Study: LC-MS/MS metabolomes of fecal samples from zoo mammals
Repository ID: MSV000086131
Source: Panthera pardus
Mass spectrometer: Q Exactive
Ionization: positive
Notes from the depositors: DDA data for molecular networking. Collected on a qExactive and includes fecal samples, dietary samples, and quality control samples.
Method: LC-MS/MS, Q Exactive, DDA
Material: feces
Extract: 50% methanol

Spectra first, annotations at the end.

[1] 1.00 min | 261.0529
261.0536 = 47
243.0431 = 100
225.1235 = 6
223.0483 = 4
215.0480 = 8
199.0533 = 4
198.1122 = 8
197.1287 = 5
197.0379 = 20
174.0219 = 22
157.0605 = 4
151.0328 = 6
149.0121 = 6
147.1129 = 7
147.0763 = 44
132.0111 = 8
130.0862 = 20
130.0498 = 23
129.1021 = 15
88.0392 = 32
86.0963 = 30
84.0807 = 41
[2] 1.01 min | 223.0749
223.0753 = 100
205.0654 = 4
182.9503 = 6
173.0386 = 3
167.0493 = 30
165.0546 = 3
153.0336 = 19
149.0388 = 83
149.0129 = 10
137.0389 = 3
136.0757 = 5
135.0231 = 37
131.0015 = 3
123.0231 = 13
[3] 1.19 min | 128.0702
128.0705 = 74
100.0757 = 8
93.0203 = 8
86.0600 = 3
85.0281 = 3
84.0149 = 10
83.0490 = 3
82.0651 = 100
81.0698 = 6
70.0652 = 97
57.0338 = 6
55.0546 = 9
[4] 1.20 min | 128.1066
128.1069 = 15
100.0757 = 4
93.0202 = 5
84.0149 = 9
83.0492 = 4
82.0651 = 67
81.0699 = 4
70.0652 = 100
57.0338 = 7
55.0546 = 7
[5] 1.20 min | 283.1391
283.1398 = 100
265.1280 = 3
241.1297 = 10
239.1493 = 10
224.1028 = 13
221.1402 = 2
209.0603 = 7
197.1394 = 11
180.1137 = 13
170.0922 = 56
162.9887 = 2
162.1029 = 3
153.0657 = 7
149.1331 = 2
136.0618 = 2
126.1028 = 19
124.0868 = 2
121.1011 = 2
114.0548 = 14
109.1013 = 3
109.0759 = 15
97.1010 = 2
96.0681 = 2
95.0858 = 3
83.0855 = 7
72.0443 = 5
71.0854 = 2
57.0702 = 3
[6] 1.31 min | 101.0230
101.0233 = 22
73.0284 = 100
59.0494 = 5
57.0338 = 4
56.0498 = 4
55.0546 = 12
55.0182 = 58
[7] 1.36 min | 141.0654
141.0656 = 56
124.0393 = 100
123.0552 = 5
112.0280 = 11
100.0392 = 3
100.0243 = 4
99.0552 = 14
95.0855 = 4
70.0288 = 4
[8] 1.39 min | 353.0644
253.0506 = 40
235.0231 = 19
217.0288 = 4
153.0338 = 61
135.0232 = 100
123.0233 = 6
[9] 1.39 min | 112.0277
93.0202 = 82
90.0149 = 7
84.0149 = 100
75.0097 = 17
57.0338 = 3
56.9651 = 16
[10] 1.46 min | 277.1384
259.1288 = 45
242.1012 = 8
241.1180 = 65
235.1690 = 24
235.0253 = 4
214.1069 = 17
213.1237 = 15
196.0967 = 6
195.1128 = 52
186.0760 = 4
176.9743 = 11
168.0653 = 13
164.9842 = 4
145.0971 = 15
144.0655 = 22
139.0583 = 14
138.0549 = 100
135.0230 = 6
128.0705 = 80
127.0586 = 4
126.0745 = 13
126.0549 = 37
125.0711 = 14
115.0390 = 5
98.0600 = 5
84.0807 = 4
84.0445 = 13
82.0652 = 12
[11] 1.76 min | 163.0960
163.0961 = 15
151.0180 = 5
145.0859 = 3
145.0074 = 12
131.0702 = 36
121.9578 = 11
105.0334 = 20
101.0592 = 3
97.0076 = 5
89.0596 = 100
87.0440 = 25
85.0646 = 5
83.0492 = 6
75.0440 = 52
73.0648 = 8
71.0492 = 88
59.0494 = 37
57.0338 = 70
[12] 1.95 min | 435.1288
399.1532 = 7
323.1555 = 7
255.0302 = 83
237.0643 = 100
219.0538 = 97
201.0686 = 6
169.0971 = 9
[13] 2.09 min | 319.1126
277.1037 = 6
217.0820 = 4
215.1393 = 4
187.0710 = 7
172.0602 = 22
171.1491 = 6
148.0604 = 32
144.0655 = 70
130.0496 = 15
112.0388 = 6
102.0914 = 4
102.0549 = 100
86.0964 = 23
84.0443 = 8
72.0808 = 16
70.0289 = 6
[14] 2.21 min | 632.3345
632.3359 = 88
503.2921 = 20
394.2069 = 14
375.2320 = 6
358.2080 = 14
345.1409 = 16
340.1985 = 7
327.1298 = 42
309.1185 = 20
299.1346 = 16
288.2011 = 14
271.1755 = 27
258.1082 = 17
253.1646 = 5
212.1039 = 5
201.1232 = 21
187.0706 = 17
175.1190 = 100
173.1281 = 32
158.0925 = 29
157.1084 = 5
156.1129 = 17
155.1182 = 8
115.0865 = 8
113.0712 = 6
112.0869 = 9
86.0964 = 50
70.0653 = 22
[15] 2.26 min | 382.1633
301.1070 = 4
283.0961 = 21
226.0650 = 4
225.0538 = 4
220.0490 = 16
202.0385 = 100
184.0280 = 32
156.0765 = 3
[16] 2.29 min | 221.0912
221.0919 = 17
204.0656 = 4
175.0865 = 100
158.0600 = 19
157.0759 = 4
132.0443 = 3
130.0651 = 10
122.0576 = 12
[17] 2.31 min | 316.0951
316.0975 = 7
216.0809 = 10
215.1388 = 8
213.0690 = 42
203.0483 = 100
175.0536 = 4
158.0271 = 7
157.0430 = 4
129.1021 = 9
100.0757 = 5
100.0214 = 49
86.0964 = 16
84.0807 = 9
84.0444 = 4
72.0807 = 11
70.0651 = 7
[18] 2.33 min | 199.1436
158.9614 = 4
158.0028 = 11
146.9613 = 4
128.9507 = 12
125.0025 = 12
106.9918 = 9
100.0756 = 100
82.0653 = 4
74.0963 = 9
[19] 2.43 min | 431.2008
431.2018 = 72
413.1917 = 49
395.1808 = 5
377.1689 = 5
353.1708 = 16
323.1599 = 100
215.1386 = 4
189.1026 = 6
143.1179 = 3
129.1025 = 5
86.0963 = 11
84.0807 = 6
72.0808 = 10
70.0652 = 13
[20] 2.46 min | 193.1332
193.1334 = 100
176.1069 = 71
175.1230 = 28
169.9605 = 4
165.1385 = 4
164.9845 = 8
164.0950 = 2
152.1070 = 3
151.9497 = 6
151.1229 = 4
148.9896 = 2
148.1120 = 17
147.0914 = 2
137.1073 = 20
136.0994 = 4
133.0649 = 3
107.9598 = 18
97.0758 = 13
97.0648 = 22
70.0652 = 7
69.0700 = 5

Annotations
1 (261.0529): Best ion formula, uncertain: C9H13N2O5S+.
Peak formulas, by exact mass: m/z 84.0807 C5H10N+; m/z 88.0392 C3H6NO2+; m/z 129.1021 C6H13N2O+; m/z 130.0498 C5H8NO3+; m/z 130.0862 C6H12NO2+; m/z 132.0111 C4H6NO2S+; m/z 147.0763 C5H11N2O3+; m/z 151.0328 C7H7N2S+; m/z 157.0605 C6H9N2O3+; m/z 174.0219 C6H8NO3S+ (C3H5NO2 lost); m/z 197.0379 C8H9N2O2S+ (CH2O2 + H2O lost); m/z 215.0480 C8H11N2O3S+ (CH2O2 lost); m/z 243.0431 C9H11N2O4S+ (H2O lost); m/z 261.0536 C9H13N2O5S+ (precursor)
2 (223.0749): The ion is best explained as C15H11O2+.
Peak formulas, by exact mass: m/z 167.0493 C12H7O+ (C3H4O lost); m/z 205.0654 C15H9O+ (H2O lost); m/z 223.0753 C15H11O2+ (precursor)
3 (128.0702): Ion formula C6H10NO2+; adduct and structure open. Possibly formed in the source.
Peak formulas, by exact mass: m/z 55.0546 C4H7+ (C2H3NO2 lost); m/z 57.0338 C3H5O+ (C3H5NO lost); m/z 70.0652 C4H8N+ (C2H2O2 lost); m/z 82.0651 C5H8N+ (CH2O2 lost); m/z 100.0757 C5H10NO+ (CO lost); m/z 128.0705 C6H10NO2+ (precursor)
4 (128.1066): Ion formula C7H14NO+; adduct and structure open.
Peak formulas, by exact mass: m/z 55.0546 C4H7+ (C3H7NO lost); m/z 57.0338 C3H5O+ (C4H9N lost); m/z 70.0652 C4H8N+ (C3H6O lost); m/z 81.0699 C6H9+ (CH5NO lost); m/z 82.0651 C5H8N+ (C2H6O lost); m/z 100.0757 C5H10NO+ (C2H4 lost); m/z 128.1069 C7H14NO+ (precursor)
5 (283.1391): Likely formula C12H18N4O4 ([M+H]+, ion C12H19N4O4+).
Peak formulas, by exact mass: m/z 57.0702 C4H9+; m/z 71.0854 C5H11+; m/z 72.0443 C3H6NO+; m/z 83.0855 C6H11+; m/z 95.0858 C7H11+; m/z 109.0759 C6H9N2+; m/z 109.1013 C8H13+; m/z 114.0548 C5H8NO2+; m/z 121.1011 C9H13+; m/z 124.0868 C6H10N3+; m/z 126.1028 C6H12N3+; m/z 153.0657 C7H9N2O2+; m/z 162.1029 C9H12N3+; m/z 170.0922 C7H12N3O2+; m/z 180.1137 C9H14N3O+; m/z 197.1394 C9H17N4O+ (C3H2O3 lost); m/z 224.1028 C10H14N3O3+ (C2H5NO lost); m/z 239.1493 C11H19N4O2+ (CO2 lost); m/z 241.1297 C10H17N4O3+ (C2H2O lost); m/z 283.1398 C12H19N4O4+ (precursor)
Candidates for C12H18N4O4 [M+H]+, with the chance of each: CC(=O)NCCC(=O)NC(Cc1cncn1C)C(=O)O (in silico) (0.19); other (0.81)
6 (101.0230): Ion formula C4H5O3+; adduct and structure open.
Peak formulas, by exact mass: m/z 55.0182 C3H3O+ (CH2O2 lost); m/z 57.0338 C3H5O+ (CO2 lost); m/z 73.0284 C3H5O2+ (CO lost); m/z 101.0233 C4H5O3+ (precursor)
7 (141.0654): Ion formula C6H9N2O2+; adduct and structure open.
Peak formulas, by exact mass: m/z 99.0552 C4H7N2O+ (C2H2O lost); m/z 123.0552 C6H7N2O+ (H2O lost); m/z 124.0393 C6H6NO2+ (NH3 lost); m/z 141.0656 C6H9N2O2+ (precursor)
8 (353.0644): Unassigned.
9 (112.0277): No annotation.
10 (277.1384): Likely formula C11H20N2O6 ([M+H]+, ion C11H21N2O6+).
Peak formulas, by exact mass: m/z 82.0652 C5H8N+; m/z 84.0445 C4H6NO+; m/z 84.0807 C5H10N+; m/z 98.0600 C5H8NO+; m/z 115.0390 C5H7O3+; m/z 125.0711 C6H9N2O+; m/z 126.0549 C6H8NO2+; m/z 128.0705 C6H10NO2+; m/z 138.0549 C7H8NO2+; m/z 144.0655 C6H10NO3+; m/z 145.0971 C6H13N2O2+; m/z 168.0653 C8H10NO3+; m/z 186.0760 C8H12NO4+ (C3H9NO2 lost); m/z 195.1128 C10H15N2O2+ (CH6O4 lost); m/z 196.0967 C10H14NO3+ (CH7NO3 lost); m/z 213.1237 C10H17N2O3+ (CH2O2 + H2O lost); m/z 214.1069 C10H16NO4+ (CH5NO2 lost); m/z 241.1180 C11H17N2O4+ (2 H2O lost); m/z 242.1012 C11H16NO5+ (H2O + NH3 lost); m/z 259.1288 C11H19N2O5+ (H2O lost)
11 (163.0960): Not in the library, but it fragments like Ethylene glycol diglycidyl ether (C(COCC1CO1)OCC1CO1) offset by -12.0000 = -C. That gives C7H14O4 ([M+H]+). The formula is firmer than the structure.
Peak formulas, by exact mass: m/z 57.0338 C3H5O+; m/z 59.0494 C3H7O+; m/z 71.0492 C4H7O+ (C3H8O3 lost); m/z 73.0648 C4H9O+ (C3H6O3 lost); m/z 75.0440 C3H7O2+ (C4H8O2 lost); m/z 83.0492 C5H7O+ (C2H8O3 lost); m/z 87.0440 C4H7O2+ (C3H8O2 lost); m/z 89.0596 C4H9O2+ (C3H6O2 lost); m/z 101.0592 C5H9O2+ (C2H6O2 lost); m/z 131.0702 C6H11O3+ (CH4O lost); m/z 163.0961 C7H15O4+ (precursor)
12 (435.1288): No annotation.
13 (319.1126): Likely formula C12H18N2O8 ([M+H]+, ion C12H19N2O8+).
Peak formulas, by exact mass: m/z 70.0289 C3H4NO+; m/z 72.0808 C4H10N+; m/z 84.0443 C4H6NO+; m/z 86.0964 C5H12N+; m/z 102.0549 C4H8NO2+; m/z 102.0914 C5H12NO+; m/z 112.0388 C5H6NO2+; m/z 130.0496 C5H8NO3+; m/z 144.0655 C6H10NO3+; m/z 148.0604 C5H10NO4+; m/z 172.0602 C7H10NO4+; m/z 187.0710 C7H11N2O4+; m/z 277.1037 C10H17N2O7+ (C2H2O lost)
14 (632.3345): Likely formula C25H45N9O10 ([M+H]+, ion C25H46N9O10+). Likely class: Polypeptides.
Peak formulas, by exact mass: m/z 70.0653 C4H8N+; m/z 86.0964 C5H12N+; m/z 112.0869 C5H10N3+; m/z 113.0712 C5H9N2O+; m/z 115.0865 C5H11N2O+; m/z 155.1182 C8H15N2O+; m/z 156.1129 C7H14N3O+; m/z 157.1084 C6H13N4O+; m/z 158.0925 C6H12N3O2+; m/z 173.1281 C8H17N2O2+; m/z 175.1190 C6H15N4O2+; m/z 187.0706 C7H11N2O4+; m/z 201.1232 C9H17N2O3+; m/z 253.1646 C11H25O6+; m/z 258.1082 C10H16N3O5+; m/z 271.1755 C12H23N4O3+; m/z 375.2320 C10H31N8O7+; m/z 503.2921 C20H39N8O7+; m/z 632.3359 C25H46N9O10+ (precursor)
15 (382.1633): No confident match or formula.
16 (221.0912): Likely formula C11H12N2O3 ([M+H]+, ion C11H13N2O3+).
Peak formulas, by exact mass: m/z 130.0651 C9H8N+ (C2H5NO3 lost); m/z 157.0759 C10H9N2+ (CH2O2 + H2O lost); m/z 158.0600 C10H8NO+ (CH5NO2 lost); m/z 175.0865 C10H11N2O+ (CH2O2 lost); m/z 221.0919 C11H13N2O3+ (precursor)
Candidates for C11H12N2O3 [M+H]+, with the chance of each: Oxindolylalanine, NC(CC1C(=O)Nc2ccccc21)C(=O)O (0.37); O=C(O)C1CC2c3ccccc3NOC2N1 (0.04); 2-(3-amino-2-oxo-3,4-dihydro-1H-quinolin-4-yl)acetic acid, NC1C(=O)Nc2ccccc2C1CC(=O)O (0.04); O=C(O)C1CC2(O)c3ccccc3NC2N1 (0.03); other (0.52)
17 (316.0951): Likely formula C12H17N3O5S ([M+H]+, ion C12H18N3O5S+). Likely class: Carboxylic acids and derivatives.
Peak formulas, by exact mass: m/z 70.0651 C4H8N+; m/z 72.0807 C4H10N+; m/z 84.0444 C4H6NO+; m/z 84.0807 C5H10N+; m/z 86.0964 C5H12N+; m/z 100.0214 C4H6NS+; m/z 100.0757 C5H10NO+; m/z 129.1021 C6H13N2O+; m/z 158.0271 C6H8NO2S+; m/z 203.0483 C7H11N2O3S+; m/z 213.0690 C9H13N2O2S+; m/z 216.0809 C8H14N3O2S+; m/z 316.0975 C12H18N3O5S+ (precursor)
18 (199.1436): Ion formula C10H19N2O2+; adduct and structure open.
Peak formulas, by exact mass: m/z 74.0963 C4H12N+; m/z 82.0653 C5H8N+; m/z 100.0756 C5H10NO+ (C5H9NO lost)
19 (431.2008): C19H31N2O9+ fits the precursor and fragments; [M+H]+ of C19H30N2O9. Structure not assigned.
Peak formulas, by exact mass: m/z 70.0652 C4H8N+; m/z 72.0808 C4H10N+; m/z 84.0807 C5H10N+; m/z 86.0963 C5H12N+; m/z 129.1025 C6H13N2O+; m/z 189.1026 C11H13N2O+; m/z 323.1599 C16H23N2O5+; m/z 353.1708 C17H25N2O6+ (C2H6O3 lost); m/z 395.1808 C19H27N2O7+ (2 H2O lost); m/z 413.1917 C19H29N2O8+ (H2O lost); m/z 431.2018 C19H31N2O9+ (precursor)
20 (193.1332): Best ion formula, uncertain: C11H17N2O+.
Peak formulas, by exact mass: m/z 69.0700 C5H9+; m/z 70.0652 C4H8N+; m/z 97.0648 C6H9O+ (C5H8N2 lost); m/z 97.0758 C5H9N2+ (C6H8O lost); m/z 133.0649 C9H9O+ (C2H8N2 lost); m/z 137.1073 C8H13N2+ (C3H4O lost); m/z 148.1120 C10H14N+ (CH3NO lost); m/z 151.1229 C9H15N2+ (C2H2O lost); m/z 152.1070 C9H14NO+ (C2H3N lost); m/z 165.1385 C10H17N2+ (CO lost); m/z 175.1230 C11H15N2+ (H2O lost); m/z 176.1069 C11H14NO+ (NH3 lost); m/z 193.1334 C11H17N2O+ (precursor)
